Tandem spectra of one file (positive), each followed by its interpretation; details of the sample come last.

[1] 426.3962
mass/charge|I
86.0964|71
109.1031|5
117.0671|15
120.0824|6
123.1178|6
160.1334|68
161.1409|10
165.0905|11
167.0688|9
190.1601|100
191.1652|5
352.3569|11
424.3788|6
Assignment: Ion C26H52NO3+; neutral C26H51NO3, RDBE 2; structure open. RT = 10.2 min.
Annotated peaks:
352.3569: C23H46NO+
190.1601: C13H20N+
165.0905: C10H13O2+
160.1334: C8H18NO2+
123.1178: C9H15+
86.0964: C5H12N+

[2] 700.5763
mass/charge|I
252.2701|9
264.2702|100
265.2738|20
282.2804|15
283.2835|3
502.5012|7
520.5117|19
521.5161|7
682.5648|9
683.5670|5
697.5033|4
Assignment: Head-group and chain ions give hexosylceramide: HexCer 18:1;O2/16:0, C40H77NO8, [M+H]+. Double-bond positions are not determined. RT = 10.4 min.
Annotated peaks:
682.5648: C40H76NO7+
520.5117: C34H66NO2+
502.5012: C34H64NO+
282.2804: C18H36NO+
264.2702: C18H34N+
252.2701: C17H34N+

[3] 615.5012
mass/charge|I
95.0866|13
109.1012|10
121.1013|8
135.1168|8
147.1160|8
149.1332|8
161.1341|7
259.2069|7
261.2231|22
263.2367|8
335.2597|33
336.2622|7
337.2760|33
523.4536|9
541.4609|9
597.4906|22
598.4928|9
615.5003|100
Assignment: Ion formula C39H67O5+; adduct and structure open. Class: Glycerolipids. RT = 10.4 min.
Annotated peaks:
615.5003: C39H67O5+ precursor
597.4906: C39H65O4+
541.4609: C36H61O3+
523.4536: C36H59O2+
337.2760: C21H37O3+
335.2597: C21H35O3+
263.2367: C18H31O+
261.2231: C18H29O+
259.2069: C18H27O+
161.1341: C12H17+
149.1332: C11H17+
147.1160: C11H15+
135.1168: C10H15+
121.1013: C9H13+
109.1012: C8H13+
95.0866: C7H11+

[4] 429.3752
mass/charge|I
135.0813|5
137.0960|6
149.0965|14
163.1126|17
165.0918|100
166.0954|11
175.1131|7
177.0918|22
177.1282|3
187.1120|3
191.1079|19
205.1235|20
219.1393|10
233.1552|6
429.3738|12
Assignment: Ion formula C29H49O2+; adduct and structure open. RT = 10.5 min.
Annotated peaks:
429.3738: C29H49O2+ precursor
233.1552: C15H21O2+
219.1393: C14H19O2+
205.1235: C13H17O2+
191.1079: C12H15O2+
177.0918: C11H13O2+
175.1131: C12H15O+
165.0918: C10H13O2+
163.1126: C11H15O+
149.0965: C10H13O+
137.0960: C9H13O+
135.0813: C9H11O+

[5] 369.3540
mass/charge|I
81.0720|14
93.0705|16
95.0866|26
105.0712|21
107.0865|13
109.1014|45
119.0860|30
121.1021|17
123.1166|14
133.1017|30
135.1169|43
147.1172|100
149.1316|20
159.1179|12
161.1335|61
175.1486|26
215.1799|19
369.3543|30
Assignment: Ion formula C27H45+; adduct and structure open. Class: Steroids and steroid derivatives. RT = 11.0 min.
Annotated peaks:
369.3543: C27H45+ precursor
215.1799: C16H23+
175.1486: C13H19+
161.1335: C12H17+
159.1179: C12H15+
149.1316: C11H17+
147.1172: C11H15+
135.1169: C10H15+
133.1017: C10H13+
123.1166: C9H15+
121.1021: C9H13+
119.0860: C9H11+
109.1014: C8H13+
107.0865: C8H11+
105.0712: C8H9+
95.0866: C7H11+
93.0705: C7H9+

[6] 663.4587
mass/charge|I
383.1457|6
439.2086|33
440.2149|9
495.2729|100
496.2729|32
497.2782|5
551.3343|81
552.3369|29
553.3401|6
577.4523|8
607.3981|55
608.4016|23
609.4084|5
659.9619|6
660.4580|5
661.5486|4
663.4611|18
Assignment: C42H63O4P, seen as [M+H]+. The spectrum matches Tris(2,4-di-tert-butylphenyl)phosphate, CC(C)(C)c1ccc(OP(=O)(Oc2ccc(C(C)(C)C)cc2C(C)(C)C)Oc2ccc(C(C)(C)C)cc2C(C)(C)C)c(C(C)(C)C)c1 (MSI level 2). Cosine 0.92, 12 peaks. RT = 11.8 min.
Annotated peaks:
663.4611: C42H64O4P+ precursor
551.3343: C34H48O4P+

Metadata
Source given for the study: food metagenome
Mass spectrometer: maXis
Preparation in this study: Ethanol extraction of food and beverage samples; C18 reversed-phase UHPLC; Bruker maXis Impact Q-TOF; positive polarity LC-MS/MS with ramped collision energies.
Run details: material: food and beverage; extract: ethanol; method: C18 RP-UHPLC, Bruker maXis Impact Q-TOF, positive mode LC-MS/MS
Study: Global Foodomics dataset 3500
